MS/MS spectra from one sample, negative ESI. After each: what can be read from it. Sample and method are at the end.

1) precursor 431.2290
113.0711|100.00 = C5H9N2O-
155.0818|80.37 = C7H11N2O2-
284.1614|40.92
78.9577|34.40
84.0082|33.67 = C3H2NO2-
208.1457|28.34 = C13H20O2-•
260.1393|25.29 = C14H18N3O2- (loss of C8H13NO3)
243.1132|20.74
187.1087|18.75
252.1352|16.33
59.0128|13.00 = C2H3O2-
213.0868|12.72 = C9H13N2O4-
116.9271|12.34
125.0714|10.96 = C6H9N2O-
138.0554|10.31 = C7H8NO2-
96.9681|10.20
431.2276|9.50 = C22H31N4O5- precursor
128.0346|8.40 = C5H6NO3-
145.0608|7.97 = C5H9N2O3-
168.0777|7.81
137.0716|6.70 = C7H9N2O-
87.0074|6.63 = C3H3O3-
Likely formula C22H32N4O5 ([M-H]-, ion C22H31N4O5-). Class: Polypeptides. Estimated probability 0.99.

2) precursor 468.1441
143.0453|100.00 = C5H7N2O3-
128.0346|62.35 = C5H6NO3-
78.9577|36.18
160.0063|23.85 = C5H6NO3S-
306.0761|22.29 = C18H12NO4- (loss of C2H14N2O4S)
272.0900|21.37
210.0877|19.84 = C9H12N3O3-
74.0236|18.49 = C2H4NO2-
254.0762|18.02 = C10H12N3O5-
179.0451|17.69 = C8H7N2O3-
116.9269|16.22
99.0558|15.56 = C4H7N2O-
332.9353|10.75
59.0127|8.53 = C2H3O2-
86.0235|8.45 = C3H4NO2-
177.0336|8.43
96.9681|8.34
130.0854|7.65 = C6H12NO2-
141.0155|6.87
167.0439|6.64
58.0285|6.57 = C2H4NO-
146.0449|6.57 = C5H8NO4-
Likely formula C20H27N3O8S ([M-H]-, ion C20H26N3O8S-). Estimated probability 0.97.

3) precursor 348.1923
130.0868|100.00 = C6H12NO2-
78.9576|54.54
87.0553|41.55 = C3H7N2O-
216.1385|27.25 = C14H18NO- (loss of C4H8N2O3)
217.0969|22.29 = C12H13N2O2- (loss of C6H13NO2)
348.1916|17.46 = C18H26N3O4- precursor
116.9266|16.20
96.9681|12.92
268.0721|11.24
143.0452|11.19 = C5H7N2O3-
312.0590|10.75
270.0573|10.07
301.0275|9.51
59.0127|8.86 = C2H3O2-
128.0346|7.20 = C5H6NO3-
217.0763|7.11 = C15H9N2- (loss of C3H17NO4)
196.8957|6.78
131.0496|6.38 = C9H7O-
124.0061|6.05
97.0399|5.88 = C4H5N2O-
208.8249|5.82
80.9640|5.81
Ion formula C18H26N3O4-; adduct and structure open. Estimated probability 0.95.

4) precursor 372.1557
229.1338|100.00 = C14H17N2O- (loss of C5H5NO4)
114.0546|41.31 = C5H8NO2-
91.0544|30.93 = C7H7-
285.1031|24.87
257.0936|22.35 = C17H11N3-•
137.0714|18.59 = C7H9N2O-
127.0495|12.81 = C5H7N2O2-
78.9576|9.17
329.0949|7.91
115.9194|7.34
214.0854|7.19 = C13H12NO2- (loss of C6H10N2O3)
82.0158|6.77
59.0127|5.76 = C2H3O2-
116.9270|5.66
83.0240|5.06 = C3H3N2O-
96.9678|3.97
158.0590|3.95
255.0746|3.77
117.0329|3.55
100.9328|3.36
Ion formula C19H22N3O5-; adduct and structure open. Estimated probability 0.91.

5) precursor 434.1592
143.0450|100.00 = C5H7N2O3-
128.0345|68.07 = C5H6NO3-
87.0073|38.94
74.0234|24.13 = C2H4NO2-
179.0453|22.39 = C8H7N2O3-
210.0871|21.02 = C9H12N3O3-
99.0553|20.26 = C4H7N2O-
254.0756|15.65 = C10H12N3O5- (loss of C7H16O3S)
160.0058|14.64
272.0877|10.63 = C10H14N3O6- (loss of C7H14O2S)
86.0234|10.09 = C3H4NO2-
306.0750|8.98
146.0450|8.68 = C5H8NO4-
58.0289|7.84 = C2H4NO-
78.9575|7.48
177.0329|7.37
153.0653|7.32 = C7H9N2O2-
167.0807|6.73 = C8H11N2O2-
167.0459|6.63
98.0597|5.37
135.0559|5.35 = C7H7N2O-
145.0601|4.60 = C5H9N2O3-
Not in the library, but it fragments like S-hexyl-glutathione (CCCCCCSCC(N=C(O)CCC(N)C(=O)O)C(O)=NCC(=O)O) offset by +43.9898 = +CO2. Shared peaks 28, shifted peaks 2. That gives C17H29N3O8S ([M-H]-). Likely change: a carboxyl group added. The link is tentative.

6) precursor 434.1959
87.0073|100.00 = C3H3O3-
143.0450|82.32 = C5H7N2O3-
128.0345|51.90 = C5H6NO3-
210.0872|18.48 = C9H12N3O3-
179.0452|17.21 = C8H7N2O3-
78.9576|16.09
74.0233|16.03 = C2H4NO2-
99.0552|15.08 = C4H7N2O-
254.0755|13.39 = C10H12N3O5- (loss of C8H20O2S)
98.0597|11.93 = C5H8NO-
272.0879|11.06
124.8751|10.27
146.0448|9.86 = C5H8NO4-
116.9269|8.98
86.0235|6.79 = C3H4NO2-
59.0127|5.86 = C2H3O2-
58.0290|5.84 = C2H4NO-
161.1001|4.92 = C8H17OS-
153.0657|4.56 = C7H9N2O2-
96.9681|4.45
160.0060|4.31 = C5H6NO3S-
87.0554|4.11 = C3H7N2O-
Likely formula C18H33N3O7S ([M-H]-, ion C18H32N3O7S-). Estimated probability 0.92.

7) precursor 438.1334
100.0031|100.00 = C3H2NO3-
104.0342|94.82 = C3H6NO3-
130.0137|56.45 = C4H4NO4-
229.1340|45.85
255.1136|33.42
360.1550|28.08 = C18H22N3O5- (loss of CH2O2S)
78.9577|26.98
212.1024|22.17 = C9H14N3O3-
91.0544|21.23 = C7H7-
242.1122|20.73 = C10H16N3O4- (loss of C9H8O3S)
74.0236|19.47 = C2H4NO2-
180.1122|12.26 = C9H14N3O-
137.0714|10.48 = C7H9N2O-
72.0081|9.56 = C2H2NO2-
116.9272|8.89
151.0872|8.68 = C8H11N2O-
158.0599|8.31 = C10H8NO-
330.1408|8.14
215.0816|8.09 = C12H11N2O2-
168.1128|7.61 = C8H14N3O-
86.0235|7.26 = C3H4NO2-
152.9946|7.23
Likely formula C19H25N3O7S ([M-H]-, ion C19H24N3O7S-). Estimated probability 0.93.
Candidates for C19H25N3O7S [M-H]-, with the chance of each: CC1(C)SC(C(NC(=O)Cc2ccccc2)C(=O)NC(CO)C(=O)O)NC1C(=O)O (in silico): 0.13; CC1(C)SC(C(N=C(O)Cc2ccccc2)C(=O)OCC(N)C(=O)O)NC1C(=O)O: 0.09; CC1(C)SC(C(NC(=O)Cc2ccccc2)C(=O)O)NC1C(=O)NC(CO)C(=O)O (in silico): 0.03; none of these: 0.75

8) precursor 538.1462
143.0452|100.00
272.0886|76.22
128.0347|67.68
228.0984|46.02
78.9578|37.21
116.9271|25.71
184.1067|22.18
63.9435|21.24
337.0424|21.11
210.0875|21.08
88.0394|19.95 = C3H6NO2-
272.8662|19.46
74.0235|18.79 = C2H4NO2-
146.9796|17.22
254.0804|16.99
99.0555|15.56 = C4H7N2O-
347.8993|14.95
179.0457|14.44
146.0449|13.56 = C5H8NO4-
247.8580|13.33
301.0163|12.07
152.9946|11.85
Likely formula C19H27N3O6S ([M+CF3COO]-, ion C21H27F3N3O8S-). Another ion of the same compound would help confirm this. Estimated probability 0.92.

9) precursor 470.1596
143.0450|100.00 = C5H7N2O3-
197.0646|79.83 = C6H13O7-
128.0344|70.65 = C5H6NO3-
272.0886|30.44 = C12H16O7-•
210.0871|26.51 = C9H12N3O3-
74.0234|22.45 = C2H4NO2-
254.0759|19.51 = C10H12N3O5-
353.0483|19.21
179.0458|17.59 = C8H7N2O3-
78.9575|17.11
99.0554|17.11 = C4H7N2O-
229.1345|14.79
116.9270|12.25
86.0233|11.47 = C3H4NO2-
375.0321|10.93
162.8384|9.39
146.0449|8.89 = C5H8NO4-
58.0290|7.71 = C2H4NO-
127.8699|7.64
79.9560|6.07
125.8726|5.91
87.0074|5.69 = C3H3O3-
Ion formula C20H28N3O8S-; adduct and structure open. Estimated probability 0.92.

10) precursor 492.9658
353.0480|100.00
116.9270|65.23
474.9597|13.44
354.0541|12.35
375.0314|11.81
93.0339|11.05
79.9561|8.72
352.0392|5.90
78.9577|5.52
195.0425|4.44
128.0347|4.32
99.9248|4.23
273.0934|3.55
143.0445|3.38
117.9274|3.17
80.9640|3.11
Not annotated.

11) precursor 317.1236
83.0492|100.00 = C5H7O-
196.8951|27.37
116.9268|26.07
189.0747|24.15 = C8H13O5- (loss of C6H8O3)
126.0590|21.41
145.0493|19.81 = C6H9O4- (loss of C8H12O4)
150.0017|16.22
78.9583|15.23
235.0008|10.74
80.9640|10.28
81.0336|10.25 = C5H5O-
127.0388|10.11 = C6H7O3- (loss of C8H14O5)
101.0602|7.65 = C5H9O2-
174.9952|7.06
59.0125|6.81 = C2H3O2-
213.9876|6.08
96.9680|5.47
178.8830|5.14
216.8533|3.70
Likely formula C14H22O8 ([M-H]-, ion C14H21O8-). Estimated probability 0.93.
Candidates for C14H22O8 [M-H]-, with the chance of each: 6-[2-(5-carboxypentanoyloxy)ethoxy]-6-oxohexanoic acid, O=C(O)CCCCC(=O)OCCOC(=O)CCCCC(=O)O: 0.14; 6-[1-(3-carboxypropanoyloxy)butoxy]-6-oxohexanoic acid, CCCC(OC(=O)CCCCC(=O)O)OC(=O)CCC(=O)O: 0.03; none of these: 0.83

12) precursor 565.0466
78.9578|100.00 = O3P-
323.0277|40.82 = C7H17O10P2-
96.9683|39.75 = H2O4P-
294.0695|20.87
143.0456|18.23 = C5H7N2O3-
128.0349|15.22 = C5H6NO3-
167.0445|13.66 = C7H7N2O3-
236.0642|13.12
221.0546|10.38 = C10H9N2O4-
126.0593|10.17
241.0116|8.89
158.9251|8.87
116.9270|8.12
152.9946|7.82 = C3H6O5P-
210.9993|6.98 = C5H8O7P-
111.0188|6.94 = C4H3N2O2-
326.0401|6.92
269.1212|6.82
280.8569|6.26
138.9795|6.20 = C2H4O5P-
150.0158|6.19
324.0333|6.02
Likely formula C15H24N2O17P2 ([M-H]-, ion C15H23N2O17P2-). Class: Pyrimidine nucleotides. Estimated probability 0.94.
Candidates for C15H24N2O17P2 [M-H]-, with the chance of each: Uridine diphosphate glucose, O=c1nc(O)ccn1C1OC(COP(=O)(O)OP(=O)(O)OC2OC(CO)C(O)C(O)C2O)C(O)C1O: 0.30; O=CC(O)C(O)C(O)C(CO)OP(=O)(OCC1OC(n2ccc(=O)[nH]c2=O)C(O)C1O)OP(=O)(O)O: 0.12; O=c1ccn(C2OC(COP(=O)(O)OP(=O)(O)OC3OC(C(O)CO)C(O)C3O)C(O)C2O)c(=O)[nH]1: 0.06; O=c1ccn(C2OC(COP(=O)(O)OP(=O)(O)OCC3(O)OC(CO)C(O)C3O)C(O)C2O)c(=O)[nH]1: 0.05; O=c1ccn(C2OC(COP(=O)(O)OP(=O)(O)OCC3OC(O)C(O)C(O)C3O)C(O)C2O)c(=O)[nH]1: 0.04; none of these: 0.43

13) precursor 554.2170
281.1201|100.00 = C15H21O3S-
249.0942|49.73 = C14H17O2S-
143.0453|45.68 = C5H7N2O3-
128.0347|36.69 = C5H6NO3-
251.1111|22.12 = C10H19O7-
234.0715|17.82 = C7H12N3O6-
255.2319|12.41 = C16H31O2-
74.0236|12.13 = C2H4NO2-
272.0887|11.42 = C12H16O7-•
283.1348|11.38 = C15H23O3S-
210.0877|9.69 = C9H12N3O3-
179.0455|9.05 = C8H7N2O3-
282.1253|8.97
254.0759|8.64 = C10H12N3O5-
78.9578|7.07
99.0556|7.01 = C4H7N2O-
208.0554|6.90 = C5H10N3O6-
146.0451|5.77 = C5H8NO4-
250.0973|5.63
86.0234|4.75 = C3H4NO2-
152.9945|3.46
116.9270|3.20
Likely formula C25H37N3O9S ([M-H]-, ion C25H36N3O9S-). Class: Carboxylic acids and derivatives. Estimated probability 0.95.

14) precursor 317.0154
177.0362|100.00 = C10H9OS- (loss of C2H4O5S)
80.9641|84.13 = HO3S-
59.0127|27.51 = C2H3O2-
162.0129|23.34 = C9H6OS-•
79.9560|7.17
178.0395|6.35
238.1808|5.31
237.0601|4.97
317.0176|4.52
116.9271|3.85
78.9578|3.32
Likely formula C12H14O6S2 ([M-H]-, ion C12H13O6S2-). Estimated probability 0.84.

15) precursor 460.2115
143.0450|100.00 = C5H7N2O3-
128.0345|52.88 = C5H6NO3-
78.9576|42.19
160.0058|26.42 = C5H6NO3S-
79.9559|24.37
74.0235|22.20 = C2H4NO2-
179.0451|16.26 = C8H7N2O3-
237.0909|15.67 = C16H13O2-
210.0877|15.50 = C9H12N3O3-
272.0878|15.49
116.9266|15.38
283.9428|15.28
254.0787|14.84 = C7H16N3O5S-
306.0740|14.12 = C10H16N3O6S- (loss of C10H18O)
99.0555|12.82 = C4H7N2O-
59.0127|12.74 = C2H3O2-
127.8730|12.01
146.0449|11.68 = C5H8NO4-
152.9946|11.41
74.0058|10.88 = C2H4NS-
96.9681|9.62
86.0235|9.48 = C3H4NO2-
Likely formula C20H35N3O7S ([M-H]-, ion C20H34N3O7S-). Estimated probability 0.91.

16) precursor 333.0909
74.0058|100.00 = C2H4NS-
192.0488|24.04
71.9900|4.50 = C2H2NS-
Penicillin G, C16H18N2O4S, [M-H]-, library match (level 2). SMILES CC1(C)SC2C(NC(=O)Cc3ccccc3)C(=O)N2C1C(=O)O. Class: Organic acids and derivatives / Carboxylic acids and derivatives.

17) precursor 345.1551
83.0487|100.00 = C5H7O-
78.9578|87.84
145.0498|34.40 = C6H9O4-
96.9681|27.22
101.0594|19.70 = C5H9O2-
59.0128|16.81 = C2H3O2-
217.1075|16.09
171.1002|9.93
81.0336|9.40 = C5H5O-
127.0392|8.69 = C6H7O3-
134.0457|8.02
201.1111|7.39 = C10H17O4- (loss of C6H8O4)
125.0954|5.94 = C8H13O-
80.9640|5.80
79.9560|5.39
116.9270|4.97
345.1501|4.78 = C16H25O8- precursor
96.9589|4.63
57.0336|4.52 = C3H5O-
215.1290|4.06
113.0595|4.00 = C6H9O2-
152.9946|3.96
Likely formula C16H26O8 ([M-H]-, ion C16H25O8-). Estimated probability 0.96.
Candidates for C16H26O8 [M-H]-, with the chance of each: 6-[4-(5-carboxypentanoyloxy)butoxy]-6-oxohexanoic acid, O=C(O)CCCCC(=O)OCCCCOC(=O)CCCCC(=O)O: 0.19; 6-[2-(5-carboxypentanoyloxy)butoxy]-6-oxohexanoic acid, CCC(COC(=O)CCCCC(=O)O)OC(=O)CCCCC(=O)O: 0.07; CC(COC(=O)CCCCC(=O)O)COC(=O)CCCCC(=O)O: 0.06; 6-[3-(5-carboxypentanoyloxy)butoxy]-6-oxohexanoic acid, CC(CCOC(=O)CCCCC(=O)O)OC(=O)CCCCC(=O)O: 0.06; none of these: 0.62

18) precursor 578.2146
294.0688|100.00
78.9576|50.15
221.0539|33.76
251.1109|28.17 = C10H19O7-
283.1396|24.15 = C15H20N2NaO2-
158.9251|20.70
250.0805|19.90
128.0346|18.77 = C5H6NO3-
181.0584|15.04 = C6H10N2NaO3-
283.2634|14.53
143.0450|12.98 = C5H7N2O3-
96.9680|12.65
111.0187|10.72 = C4H3N2O2-
152.9948|10.38
150.0158|9.24 = C5H5NNaO3-
295.0731|7.75
402.9984|7.69
328.0592|6.74
116.9270|6.33
254.9916|5.69
219.0397|5.56
323.0275|4.69
Ion formula C25H37N3NaO9S-; adduct and structure open. Class: Carboxylic acids and derivatives. Another ion of the same compound would help confirm this. Estimated probability 0.91.

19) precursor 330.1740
252.1955|100.00 = C15H26NO2- (loss of CH2O2S)
78.9578|34.99
96.9681|16.10
152.9947|10.08
80.9640|9.31
313.0672|8.49
59.0126|8.27 = C2H3O2-
146.0452|7.62 = C5H8NO4- (loss of C11H20S)
253.2005|7.50
128.0346|4.92 = C5H6NO3-
279.2319|4.83
116.9270|3.93
102.0546|3.79
96.9589|3.27
79.9560|3.05
Likely formula C16H29NO4S ([M-H]-, ion C16H28NO4S-). Estimated probability 0.97.

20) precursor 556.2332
283.1344|100.00
143.0452|91.11 = C5H7N2O3-
251.1109|68.16 = C10H19O7-
128.0346|56.59 = C5H6NO3-
272.0889|25.05 = C7H18N3O6S-
74.0236|18.52 = C2H4NO2-
210.0874|18.51 = C9H12N3O3-
179.0458|17.32 = C8H7N2O3-
99.0554|15.03 = C4H7N2O-
254.0757|13.04 = C10H12N3O5-
78.9577|12.42
284.1386|10.30
281.2467|8.60 = C18H33O2-
146.0447|8.17 = C5H8NO4-
86.0236|7.07 = C3H4NO2-
252.1145|6.03
58.0290|4.69 = C2H4NO-
166.0971|4.17 = C8H12N3O-
256.2380|4.07 = C14H30N3O-
145.0608|3.57
135.0560|3.15
255.2322|3.12
Ion formula C25H38N3O9S-; adduct and structure open. Class: Carboxylic acids and derivatives. Estimated probability 0.97.

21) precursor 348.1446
87.0440|100.00 = C4H7O2-
59.0126|90.33 = C2H3O2-
200.0714|15.67
172.0754|9.86 = C11H10NO- (loss of C7H12O5)
78.9577|9.52
174.0920|8.94 = C11H12NO- (loss of C7H10O5)
234.1131|8.07
96.9588|7.29
80.9640|6.79
244.1348|5.94
229.1105|5.36
100.0761|4.89 = C5H10NO-
260.0930|3.74
124.0061|3.24
Ion formula C18H22NO6-; adduct and structure open. Estimated probability 0.96.

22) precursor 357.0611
121.0279|100.00 = C7H5O2-
181.0638|8.37 = C13H9O- (loss of C5H4O7)
225.0564|5.54
122.0317|3.58
357.0631|3.35 = C18H13O8- precursor
Likely formula C18H14O8 ([M-H]-, ion C18H13O8-). Estimated probability 0.98.
Candidates for C18H14O8 [M-H]-, with the chance of each: 4-[2-(4-carboxybenzoyl)oxyethoxycarbonyl]benzoic acid, O=C(O)c1ccc(C(=O)OCCOC(=O)c2ccc(C(=O)O)cc2)cc1: 0.30; 3-[2-(3-carboxybenzoyl)oxyethoxycarbonyl]benzoic acid, O=C(O)c1cccc(C(=O)OCCOC(=O)c2cccc(C(=O)O)c2)c1: 0.05; none of these: 0.65

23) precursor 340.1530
96.9681|100.00 = H2O4P-
78.9577|27.34 = O3P-
59.0127|9.70 = C2H3O2-
242.1759|4.82
114.9331|3.60
Likely formula C13H28NO7P ([M-H]-, ion C13H27NO7P-). Estimated probability 0.97.

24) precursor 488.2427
143.0453|100.00 = C5H7N2O3-
128.0347|66.75 = C5H6NO3-
160.0061|29.66 = C5H6NO3S-
59.0127|23.95 = C2H3O2-
74.0236|23.72 = C2H4NO2-
179.0458|23.07 = C8H7N2O3-
210.0874|21.62 = C9H12N3O3-
306.0746|20.28 = C10H16N3O6S- (loss of C12H22O)
272.0890|18.84 = C7H18N3O6S-
254.0764|17.49 = C10H12N3O5-
99.0555|16.27 = C4H7N2O-
86.0235|10.19 = C3H4NO2-
78.9577|10.17
177.0331|9.25
146.0451|8.51 = C5H8NO4-
58.0284|7.39 = C2H4NO-
167.0441|6.70 = C7H7N2O3-
153.0659|6.60 = C7H9N2O2-
141.0661|5.09 = C6H9N2O2-
116.9270|5.00
135.0545|4.96 = C7H7N2O-
166.0982|4.75 = C8H12N3O-
Likely formula C22H39N3O7S ([M-H]-, ion C22H38N3O7S-). Class: Carboxylic acids and derivatives. Estimated probability 0.99.
Candidates for C22H39N3O7S [M-H]-, with the chance of each: CCCCCCCCCC(CC=O)SCC(NC(=O)CCC(N)C(=O)O)C(=O)NCC(=O)O (in silico): 0.09; CCCCCCCCCCCC(=O)SCC(NC(=O)CCC(N)C(=O)O)C(=O)NCC(=O)O: 0.05; none of these: 0.86

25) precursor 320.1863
232.1688|100.00 = C15H22NO- (loss of C3H4O3)
92.0495|65.14 = C6H6N-
276.1617|60.94
57.0336|60.30 = C3H5O-
258.1859|49.39
59.0127|43.38 = C2H3O2-
78.9578|41.11
80.9642|39.50
198.0367|25.27
125.0954|17.74 = C8H13O- (loss of C10H13NO3)
96.9589|17.66
61.9871|13.53
218.1550|13.34
74.0235|11.97 = C2H4NO2-
116.9270|11.63
60.9918|10.24 = CHO3-
135.0796|10.19 = C9H11O- (loss of C9H15NO3)
96.9681|10.00
233.1708|9.23
79.9560|9.08
190.1233|9.01
301.0219|8.95
Ion formula C18H26NO4-; adduct and structure open. Estimated probability 0.97.

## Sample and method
Organism listed for the study: Rattus norvegicus
Mass spectrometer: Thermo Q Exactive HF-X Orbitrap
Run details: method: negative ion mode, reversed phase HSS T3; chromatography: Reversed phase; ACQUITY UPLC HSS T3 (100 x 2.1mm,1.8um); material: Rat H9C2 cell line
Study: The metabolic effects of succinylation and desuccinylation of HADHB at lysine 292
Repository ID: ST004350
